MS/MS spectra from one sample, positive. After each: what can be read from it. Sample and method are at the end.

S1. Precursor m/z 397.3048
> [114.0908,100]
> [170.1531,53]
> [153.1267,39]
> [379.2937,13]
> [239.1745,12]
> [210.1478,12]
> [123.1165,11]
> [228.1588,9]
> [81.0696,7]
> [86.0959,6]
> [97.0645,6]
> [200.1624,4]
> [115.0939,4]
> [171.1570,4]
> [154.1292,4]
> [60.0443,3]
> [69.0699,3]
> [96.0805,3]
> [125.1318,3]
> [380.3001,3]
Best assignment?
Best ion formula, uncertain: C22H41N2O4+. Confidence 0.81. RT = 555 s.
Peak formulas, by exact mass: 81.0696 C6H9+; 86.0959 C5H12N+; 97.0645 C6H9O+; 114.0908 C6H12NO+; 123.1165 C9H15+; 153.1267 C10H17O+; 170.1531 C10H20NO+; 200.1624 C11H22NO2+ loss of C11H19NO2; 210.1478 C12H20NO2+ loss of C10H21NO2; 228.1588 C12H22NO3+ loss of C10H19NO; 239.1745 C13H23N2O2+ loss of C9H18O2; 379.2937 C22H39N2O3+ loss of H2O

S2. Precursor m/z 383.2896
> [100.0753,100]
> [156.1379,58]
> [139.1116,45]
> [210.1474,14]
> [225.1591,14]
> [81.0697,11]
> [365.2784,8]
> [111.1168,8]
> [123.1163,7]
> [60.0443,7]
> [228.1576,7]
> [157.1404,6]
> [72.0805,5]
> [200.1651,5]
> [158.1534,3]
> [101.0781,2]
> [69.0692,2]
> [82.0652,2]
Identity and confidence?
Composition C21H39N2O4+; not identified further. Likely class: Carboxylic acids and derivatives. Confidence 0.99. RT = 544 s.
Peak formulas, by exact mass: 60.0443 C2H6NO+; 72.0805 C4H10N+; 81.0697 C6H9+; 100.0753 C5H10NO+; 111.1168 C8H15+; 123.1163 C9H15+; 139.1116 C9H15O+; 156.1379 C9H18NO+; 200.1651 C11H22NO2+ loss of C10H17NO2; 210.1474 C12H20NO2+ loss of C9H19NO2; 225.1591 C12H21N2O2+ loss of C9H18O2; 228.1576 C12H22NO3+ loss of C9H17NO; 365.2784 C21H37N2O3+ loss of H2O

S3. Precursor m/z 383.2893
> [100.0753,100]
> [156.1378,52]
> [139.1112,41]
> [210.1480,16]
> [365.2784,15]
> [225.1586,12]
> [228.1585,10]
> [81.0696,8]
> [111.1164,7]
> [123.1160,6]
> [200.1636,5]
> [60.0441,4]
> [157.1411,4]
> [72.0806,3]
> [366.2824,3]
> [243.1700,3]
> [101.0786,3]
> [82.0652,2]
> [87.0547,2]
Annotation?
Composition C21H39N2O4+; not identified further. Likely class: Carboxylic acids and derivatives. Confidence 0.99. RT = 542 s.
Peak formulas, by exact mass: 60.0441 C2H6NO+; 81.0696 C6H9+; 100.0753 C5H10NO+; 111.1164 C8H15+; 123.1160 C9H15+; 139.1112 C9H15O+; 156.1378 C9H18NO+; 200.1636 C11H22NO2+ loss of C10H17NO2; 210.1480 C12H20NO2+ loss of C9H19NO2; 225.1586 C12H21N2O2+ loss of C9H18O2; 228.1585 C12H22NO3+ loss of C9H17NO; 365.2784 C21H37N2O3+ loss of H2O

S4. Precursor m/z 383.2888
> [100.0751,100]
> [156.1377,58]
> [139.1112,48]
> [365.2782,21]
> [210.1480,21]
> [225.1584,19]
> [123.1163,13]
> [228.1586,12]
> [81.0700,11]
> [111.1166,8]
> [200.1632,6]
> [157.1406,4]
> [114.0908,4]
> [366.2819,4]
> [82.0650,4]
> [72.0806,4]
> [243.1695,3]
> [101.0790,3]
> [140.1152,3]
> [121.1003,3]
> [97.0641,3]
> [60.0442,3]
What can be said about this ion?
Composition C21H39N2O4+; not identified further. Likely class: Carboxylic acids and derivatives. Confidence 0.99. RT = 539 s.
Peak formulas, by exact mass: 81.0700 C6H9+; 100.0751 C5H10NO+; 111.1166 C8H15+; 123.1163 C9H15+; 139.1112 C9H15O+; 156.1377 C9H18NO+; 200.1632 C11H22NO2+ loss of C10H17NO2; 210.1480 C12H20NO2+ loss of C9H19NO2; 225.1584 C12H21N2O2+ loss of C9H18O2; 228.1586 C12H22NO3+ loss of C9H17NO; 365.2782 C21H37N2O3+ loss of H2O

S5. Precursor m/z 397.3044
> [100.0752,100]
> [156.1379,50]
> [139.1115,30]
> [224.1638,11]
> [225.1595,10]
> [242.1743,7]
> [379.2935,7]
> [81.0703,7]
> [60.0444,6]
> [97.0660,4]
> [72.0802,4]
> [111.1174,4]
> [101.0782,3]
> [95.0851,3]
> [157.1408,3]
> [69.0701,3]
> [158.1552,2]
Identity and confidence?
Best ion formula, uncertain: C22H41N2O4+. Confidence 0.65. RT = 562 s.
Peak formulas, by exact mass: 60.0444 C2H6NO+; 81.0703 C6H9+; 97.0660 C6H9O+; 100.0752 C5H10NO+; 139.1115 C9H15O+; 156.1379 C9H18NO+; 224.1638 C13H22NO2+ loss of C9H19NO2; 225.1595 C12H21N2O2+ loss of C10H20O2; 242.1743 C13H24NO3+ loss of C9H17NO; 379.2935 C22H39N2O3+ loss of H2O

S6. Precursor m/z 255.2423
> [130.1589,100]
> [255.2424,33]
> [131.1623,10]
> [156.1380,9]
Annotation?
Ion C15H31N2O+, likely [M+H]+ of C15H30N2O; structure open. Likely class: Organic carbonic acids and derivatives. Confidence 0.99. RT = 567 s.
Possible structures for C15H30N2O [M+H]+ (probability): 12% 1,1-dibutyl-3-cyclohexylurea, CCCCN(CCCC)C(=O)NC1CCCCC1; 5% 3-cyclohexyl-1,1-bis(2-methylpropyl)urea, CC(C)CN(CC(C)C)C(=O)NC1CCCCC1; 83% something else
Peak formulas, by exact mass: 130.1589 C8H20N+ loss of C7H11NO; 156.1380 C9H18NO+ loss of C6H13N; 255.2424 C15H31N2O+ precursor

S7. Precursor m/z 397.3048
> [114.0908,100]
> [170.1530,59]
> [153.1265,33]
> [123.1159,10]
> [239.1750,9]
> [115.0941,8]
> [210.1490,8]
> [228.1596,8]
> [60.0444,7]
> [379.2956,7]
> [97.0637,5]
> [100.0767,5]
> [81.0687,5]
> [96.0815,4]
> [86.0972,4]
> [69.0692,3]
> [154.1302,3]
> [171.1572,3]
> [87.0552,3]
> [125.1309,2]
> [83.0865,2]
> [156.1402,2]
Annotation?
Best ion formula, uncertain: C22H41N2O4+. Confidence 0.81. RT = 557 s.
Peak formulas, by exact mass: 60.0444 C2H6NO+; 81.0687 C6H9+; 96.0815 C6H10N+; 97.0637 C6H9O+; 100.0767 C5H10NO+; 114.0908 C6H12NO+; 123.1159 C9H15+; 153.1265 C10H17O+; 170.1530 C10H20NO+; 210.1490 C12H20NO2+ loss of C10H21NO2; 228.1596 C12H22NO3+ loss of C10H19NO; 239.1750 C13H23N2O2+ loss of C9H18O2; 379.2956 C22H39N2O3+ loss of H2O

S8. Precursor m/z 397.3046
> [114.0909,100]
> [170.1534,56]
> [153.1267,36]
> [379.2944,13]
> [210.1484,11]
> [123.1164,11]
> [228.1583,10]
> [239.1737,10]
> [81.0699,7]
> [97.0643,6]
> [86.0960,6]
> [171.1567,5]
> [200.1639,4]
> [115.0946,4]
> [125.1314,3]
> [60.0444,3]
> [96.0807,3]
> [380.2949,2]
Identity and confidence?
Best ion formula, uncertain: C22H41N2O4+. Confidence 0.81. RT = 556 s.
Peak formulas, by exact mass: 81.0699 C6H9+; 86.0960 C5H12N+; 97.0643 C6H9O+; 114.0909 C6H12NO+; 123.1164 C9H15+; 153.1267 C10H17O+; 170.1534 C10H20NO+; 200.1639 C11H22NO2+ loss of C11H19NO2; 210.1484 C12H20NO2+ loss of C10H21NO2; 228.1583 C12H22NO3+ loss of C10H19NO; 239.1737 C13H23N2O2+ loss of C9H18O2; 379.2944 C22H39N2O3+ loss of H2O

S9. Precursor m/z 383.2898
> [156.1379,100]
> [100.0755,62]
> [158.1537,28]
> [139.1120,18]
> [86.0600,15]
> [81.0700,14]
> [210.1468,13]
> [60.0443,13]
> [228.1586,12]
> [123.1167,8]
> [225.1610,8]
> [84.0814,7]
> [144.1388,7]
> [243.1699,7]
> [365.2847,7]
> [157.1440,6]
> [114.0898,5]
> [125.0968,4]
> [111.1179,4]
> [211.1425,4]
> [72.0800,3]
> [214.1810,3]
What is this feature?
Composition C21H39N2O4+; not identified further. Likely class: Carboxylic acids and derivatives. Confidence 0.99. RT = 546 s.
Peak formulas, by exact mass: 60.0443 C2H6NO+; 81.0700 C6H9+; 84.0814 C5H10N+; 86.0600 C4H8NO+; 100.0755 C5H10NO+; 114.0898 C6H12NO+; 123.1167 C9H15+; 125.0968 C8H13O+; 139.1120 C9H15O+; 144.1388 C8H18NO+; 156.1379 C9H18NO+; 158.1537 C9H20NO+; 210.1468 C12H20NO2+ loss of C9H19NO2; 225.1610 C12H21N2O2+ loss of C9H18O2; 228.1586 C12H22NO3+ loss of C9H17NO; 243.1699 C12H23N2O3+ loss of C9H16O

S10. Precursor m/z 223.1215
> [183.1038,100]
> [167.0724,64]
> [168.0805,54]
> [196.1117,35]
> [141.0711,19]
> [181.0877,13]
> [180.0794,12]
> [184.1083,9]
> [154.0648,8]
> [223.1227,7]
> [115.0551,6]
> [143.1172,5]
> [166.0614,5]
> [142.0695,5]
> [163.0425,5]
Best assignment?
Composition C15H15N2+; not identified further. Confidence 0.99. RT = 559 s.
Peak formulas, by exact mass: 115.0551 C9H7+ loss of C6H8N2; 141.0711 C11H9+ loss of C4H6N2; 154.0648 C11H8N+ loss of C4H7N; 168.0805 C12H10N+ loss of C3H5N; 180.0794 C13H10N+ loss of C2H5N; 196.1117 C14H14N+ loss of HCN; 223.1227 C15H15N2+ precursor

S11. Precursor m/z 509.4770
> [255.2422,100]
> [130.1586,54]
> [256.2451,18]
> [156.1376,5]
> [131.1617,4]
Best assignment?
Composition C30H61N4O2+; not identified further. Confidence 0.98. RT = 567 s.
Peak formulas, by exact mass: 130.1586 C8H20N+; 156.1376 C9H18NO+; 255.2422 C15H31N2O+

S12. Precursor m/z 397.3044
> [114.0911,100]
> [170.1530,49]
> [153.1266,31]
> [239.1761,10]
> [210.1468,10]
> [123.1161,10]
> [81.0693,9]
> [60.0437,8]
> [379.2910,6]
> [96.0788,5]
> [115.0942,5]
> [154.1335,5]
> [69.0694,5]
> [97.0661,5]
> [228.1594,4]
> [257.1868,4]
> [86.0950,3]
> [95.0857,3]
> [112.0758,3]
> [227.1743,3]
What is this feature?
Best ion formula, uncertain: C22H41N2O4+. Confidence 0.81. RT = 554 s.
Peak formulas, by exact mass: 60.0437 C2H6NO+; 69.0694 C5H9+; 81.0693 C6H9+; 97.0661 C6H9O+; 114.0911 C6H12NO+; 123.1161 C9H15+; 153.1266 C10H17O+; 170.1530 C10H20NO+; 210.1468 C12H20NO2+ loss of C10H21NO2; 228.1594 C12H22NO3+ loss of C10H19NO; 239.1761 C13H23N2O2+ loss of C9H18O2

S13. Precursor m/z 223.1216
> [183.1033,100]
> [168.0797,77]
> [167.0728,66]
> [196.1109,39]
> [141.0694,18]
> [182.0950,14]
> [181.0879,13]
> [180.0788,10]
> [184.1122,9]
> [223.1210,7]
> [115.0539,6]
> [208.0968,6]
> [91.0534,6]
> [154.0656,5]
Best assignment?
Composition C15H15N2+; not identified further. Confidence 0.99. RT = 560 s.
Peak formulas, by exact mass: 91.0534 C7H7+ loss of C8H8N2; 115.0539 C9H7+ loss of C6H8N2; 141.0694 C11H9+ loss of C4H6N2; 154.0656 C11H8N+ loss of C4H7N; 168.0797 C12H10N+ loss of C3H5N; 180.0788 C13H10N+ loss of C2H5N; 182.0950 C13H12N+ loss of C2H3N; 184.1122 C13H14N+ loss of C2HN; 196.1109 C14H14N+ loss of HCN; 223.1210 C15H15N2+ precursor

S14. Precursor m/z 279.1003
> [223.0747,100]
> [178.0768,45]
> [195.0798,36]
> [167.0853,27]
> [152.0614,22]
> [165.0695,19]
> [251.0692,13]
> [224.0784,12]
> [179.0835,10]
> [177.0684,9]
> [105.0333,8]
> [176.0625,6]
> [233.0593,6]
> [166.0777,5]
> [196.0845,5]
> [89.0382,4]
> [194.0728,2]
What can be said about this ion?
Ion C18H15O3+, likely [M+H]+ of C18H14O3; structure open. Confidence 0.93. RT = 565 s.
Possible structures for C18H14O3 [M+H]+ (probability): 34% 2-ethoxy-3-phenylnaphthalene-1,4-dione, CCOC1=C(c2ccccc2)C(=O)c2ccccc2C1=O; 12% 2-ethoxy-6-phenylnaphthalene-1,4-dione, CCOC1=CC(=O)c2cc(-c3ccccc3)ccc2C1=O; 5% 2-(4-ethoxyphenyl)naphthalene-1,4-dione, CCOc1ccc(C2=CC(=O)c3ccccc3C2=O)cc1; 3% 2-ethoxy-5-phenylnaphthalene-1,4-dione, CCOC1=CC(=O)c2c(cccc2-c2ccccc2)C1=O; 46% something else
Peak formulas, by exact mass: 105.0333 C7H5O+ loss of C11H10O2; 165.0695 C13H9+ loss of C5H6O3; 167.0853 C13H11+ loss of C5H4O3; 177.0684 C14H9+ loss of C4H6O3; 179.0835 C14H11+ loss of C4H4O3; 195.0798 C14H11O+ loss of C4H4O2; 223.0747 C15H11O2+ loss of C3H4O; 233.0593 C16H9O2+ loss of C2H6O; 251.0692 C16H11O3+ loss of C2H4

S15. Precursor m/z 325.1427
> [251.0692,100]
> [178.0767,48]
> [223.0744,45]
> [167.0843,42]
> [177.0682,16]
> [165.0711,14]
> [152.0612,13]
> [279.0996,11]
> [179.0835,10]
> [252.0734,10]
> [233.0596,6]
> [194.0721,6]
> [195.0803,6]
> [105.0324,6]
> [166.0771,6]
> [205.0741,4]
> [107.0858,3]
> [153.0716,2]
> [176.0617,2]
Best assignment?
Composition C20H21O4+; not identified further. Confidence 1.00. RT = 566 s.
Peak formulas, by exact mass: 105.0324 C7H5O+; 165.0711 C13H9+ loss of C7H12O4; 167.0843 C13H11+ loss of C7H10O4; 177.0682 C14H9+ loss of C6H12O4; 179.0835 C14H11+ loss of C6H10O4; 195.0803 C14H11O+ loss of C6H10O3; 223.0744 C15H11O2+ loss of C5H10O2; 251.0692 C16H11O3+ loss of C4H10O; 279.0996 C18H15O3+ loss of C2H6O

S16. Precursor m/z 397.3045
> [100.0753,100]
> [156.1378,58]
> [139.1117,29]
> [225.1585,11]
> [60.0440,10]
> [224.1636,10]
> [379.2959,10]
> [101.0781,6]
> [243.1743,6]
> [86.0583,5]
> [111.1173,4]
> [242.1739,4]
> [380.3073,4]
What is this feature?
Best ion formula, uncertain: C22H41N2O4+. Confidence 0.65. RT = 563 s.
Peak formulas, by exact mass: 60.0440 C2H6NO+; 86.0583 C4H8NO+; 100.0753 C5H10NO+; 111.1173 C8H15+; 139.1117 C9H15O+; 156.1378 C9H18NO+; 224.1636 C13H22NO2+ loss of C9H19NO2; 225.1585 C12H21N2O2+ loss of C10H20O2; 242.1739 C13H24NO3+ loss of C9H17NO; 379.2959 C22H39N2O3+ loss of H2O

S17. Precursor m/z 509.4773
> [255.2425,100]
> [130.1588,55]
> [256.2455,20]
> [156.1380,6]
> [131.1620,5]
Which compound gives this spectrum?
Composition C30H61N4O2+; not identified further. Confidence 0.98. RT = 567 s.
Peak formulas, by exact mass: 130.1588 C8H20N+; 156.1380 C9H18NO+; 255.2425 C15H31N2O+

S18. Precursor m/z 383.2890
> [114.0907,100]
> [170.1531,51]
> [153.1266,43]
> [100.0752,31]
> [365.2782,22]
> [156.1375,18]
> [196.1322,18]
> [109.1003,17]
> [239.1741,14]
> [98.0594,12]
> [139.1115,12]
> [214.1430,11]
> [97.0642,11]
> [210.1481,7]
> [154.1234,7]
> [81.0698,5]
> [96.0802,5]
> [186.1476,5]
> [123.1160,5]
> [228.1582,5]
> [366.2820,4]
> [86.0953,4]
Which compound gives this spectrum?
Best ion formula, uncertain: C21H39N2O4+. Confidence 0.90. RT = 538 s.
Peak formulas, by exact mass: 81.0698 C6H9+; 86.0953 C5H12N+; 96.0802 C6H10N+; 97.0642 C6H9O+; 98.0594 C5H8NO+; 100.0752 C5H10NO+; 109.1003 C8H13+; 114.0907 C6H12NO+; 123.1160 C9H15+; 139.1115 C9H15O+; 153.1266 C10H17O+; 154.1234 C9H16NO+; 156.1375 C9H18NO+; 170.1531 C10H20NO+; 186.1476 C10H20NO2+ loss of C11H19NO2; 196.1322 C11H18NO2+ loss of C10H21NO2; 210.1481 C12H20NO2+ loss of C9H19NO2; 214.1430 C11H20NO3+ loss of C10H19NO; 228.1582 C12H22NO3+ loss of C9H17NO; 239.1741 C13H23N2O2+ loss of C8H16O2; 365.2782 C21H37N2O3+ loss of H2O

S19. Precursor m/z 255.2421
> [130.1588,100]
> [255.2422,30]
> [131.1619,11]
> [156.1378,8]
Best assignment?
Ion C15H31N2O+, likely [M+H]+ of C15H30N2O; structure open. Likely class: Organic carbonic acids and derivatives. Confidence 0.99. RT = 568 s.
Possible structures for C15H30N2O [M+H]+ (probability): 12% 1,1-dibutyl-3-cyclohexylurea, CCCCN(CCCC)C(=O)NC1CCCCC1; 5% 3-cyclohexyl-1,1-bis(2-methylpropyl)urea, CC(C)CN(CC(C)C)C(=O)NC1CCCCC1; 83% something else
Peak formulas, by exact mass: 130.1588 C8H20N+ loss of C7H11NO; 156.1378 C9H18NO+ loss of C6H13N; 255.2422 C15H31N2O+ precursor

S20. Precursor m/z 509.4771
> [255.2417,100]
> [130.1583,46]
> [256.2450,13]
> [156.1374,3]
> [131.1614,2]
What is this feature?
Composition C30H61N4O2+; not identified further. Confidence 0.98. RT = 569 s.
Peak formulas, by exact mass: 130.1583 C8H20N+; 255.2417 C15H31N2O+

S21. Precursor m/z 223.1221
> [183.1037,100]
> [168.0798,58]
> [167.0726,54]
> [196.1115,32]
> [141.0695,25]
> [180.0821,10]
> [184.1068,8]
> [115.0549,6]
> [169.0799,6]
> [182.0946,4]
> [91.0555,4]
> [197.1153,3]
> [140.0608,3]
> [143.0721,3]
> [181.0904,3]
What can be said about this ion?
Ion C15H15N2+, likely [M+H]+ of C15H14N2; structure open. Confidence 0.97. RT = 576 s.
Peak formulas, by exact mass: 115.0549 C9H7+ loss of C6H8N2; 141.0695 C11H9+ loss of C4H6N2; 168.0798 C12H10N+ loss of C3H5N; 180.0821 C13H10N+ loss of C2H5N; 196.1115 C14H14N+ loss of HCN

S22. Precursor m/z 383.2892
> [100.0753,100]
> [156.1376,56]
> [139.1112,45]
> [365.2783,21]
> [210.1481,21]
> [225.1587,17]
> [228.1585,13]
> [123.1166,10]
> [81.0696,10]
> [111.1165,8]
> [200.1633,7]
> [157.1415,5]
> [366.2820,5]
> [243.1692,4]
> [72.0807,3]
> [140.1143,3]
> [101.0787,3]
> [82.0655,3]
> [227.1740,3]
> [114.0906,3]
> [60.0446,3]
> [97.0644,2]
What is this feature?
Composition C21H39N2O4+; not identified further. Likely class: Carboxylic acids and derivatives. Confidence 0.99. RT = 541 s.
Peak formulas, by exact mass: 81.0696 C6H9+; 100.0753 C5H10NO+; 111.1165 C8H15+; 123.1166 C9H15+; 139.1112 C9H15O+; 156.1376 C9H18NO+; 200.1633 C11H22NO2+ loss of C10H17NO2; 210.1481 C12H20NO2+ loss of C9H19NO2; 225.1587 C12H21N2O2+ loss of C9H18O2; 228.1585 C12H22NO3+ loss of C9H17NO; 243.1692 C12H23N2O3+ loss of C9H16O; 365.2783 C21H37N2O3+ loss of H2O

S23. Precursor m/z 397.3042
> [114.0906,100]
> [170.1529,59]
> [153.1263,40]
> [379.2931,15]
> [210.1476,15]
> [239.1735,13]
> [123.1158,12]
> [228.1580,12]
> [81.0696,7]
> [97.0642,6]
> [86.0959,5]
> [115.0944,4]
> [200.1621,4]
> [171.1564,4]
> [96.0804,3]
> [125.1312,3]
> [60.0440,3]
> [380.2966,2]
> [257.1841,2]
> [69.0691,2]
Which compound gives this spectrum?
Best ion formula, uncertain: C22H41N2O4+. Confidence 0.81. RT = 555 s.
Peak formulas, by exact mass: 81.0696 C6H9+; 86.0959 C5H12N+; 97.0642 C6H9O+; 114.0906 C6H12NO+; 123.1158 C9H15+; 153.1263 C10H17O+; 170.1529 C10H20NO+; 210.1476 C12H20NO2+ loss of C10H21NO2; 228.1580 C12H22NO3+ loss of C10H19NO; 239.1735 C13H23N2O2+ loss of C9H18O2; 379.2931 C22H39N2O3+ loss of H2O

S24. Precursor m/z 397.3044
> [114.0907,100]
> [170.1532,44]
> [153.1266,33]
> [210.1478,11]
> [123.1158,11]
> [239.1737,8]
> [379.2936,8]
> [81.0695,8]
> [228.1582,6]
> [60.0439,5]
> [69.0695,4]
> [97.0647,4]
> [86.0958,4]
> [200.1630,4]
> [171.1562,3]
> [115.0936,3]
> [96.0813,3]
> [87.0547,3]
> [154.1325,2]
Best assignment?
Best ion formula, uncertain: C22H41N2O4+. Confidence 0.81. RT = 554 s.
Peak formulas, by exact mass: 60.0439 C2H6NO+; 69.0695 C5H9+; 81.0695 C6H9+; 86.0958 C5H12N+; 97.0647 C6H9O+; 114.0907 C6H12NO+; 123.1158 C9H15+; 153.1266 C10H17O+; 170.1532 C10H20NO+; 210.1478 C12H20NO2+ loss of C10H21NO2; 228.1582 C12H22NO3+ loss of C10H19NO; 239.1737 C13H23N2O2+ loss of C9H18O2; 379.2936 C22H39N2O3+ loss of H2O

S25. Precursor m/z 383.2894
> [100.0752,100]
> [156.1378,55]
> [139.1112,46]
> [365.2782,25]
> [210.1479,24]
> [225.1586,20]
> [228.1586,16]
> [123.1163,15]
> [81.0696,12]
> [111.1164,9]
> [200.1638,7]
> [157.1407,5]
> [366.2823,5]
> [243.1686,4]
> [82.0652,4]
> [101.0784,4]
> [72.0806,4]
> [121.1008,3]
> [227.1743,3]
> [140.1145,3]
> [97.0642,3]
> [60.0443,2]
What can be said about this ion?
Composition C21H39N2O4+; not identified further. Likely class: Carboxylic acids and derivatives. Confidence 0.99. RT = 540 s.
Peak formulas, by exact mass: 81.0696 C6H9+; 82.0652 C5H8N+; 100.0752 C5H10NO+; 111.1164 C8H15+; 123.1163 C9H15+; 139.1112 C9H15O+; 156.1378 C9H18NO+; 200.1638 C11H22NO2+ loss of C10H17NO2; 210.1479 C12H20NO2+ loss of C9H19NO2; 225.1586 C12H21N2O2+ loss of C9H18O2; 228.1586 C12H22NO3+ loss of C9H17NO; 243.1686 C12H23N2O3+ loss of C9H16O; 365.2782 C21H37N2O3+ loss of H2O

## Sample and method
Organism: Streptomyces coelicolor
Acquired on: ESI-qQTOF Impact II
Sample: medium: A1 medium; genotype: heterologous expression of epn/tmc cluster; strain: M1146-epn/tmc; method: positive mode LC-MS/MS; extract: ethyl acetate crude extract
Project: Streptomyces sp. BRA-346 HeterologousExpression
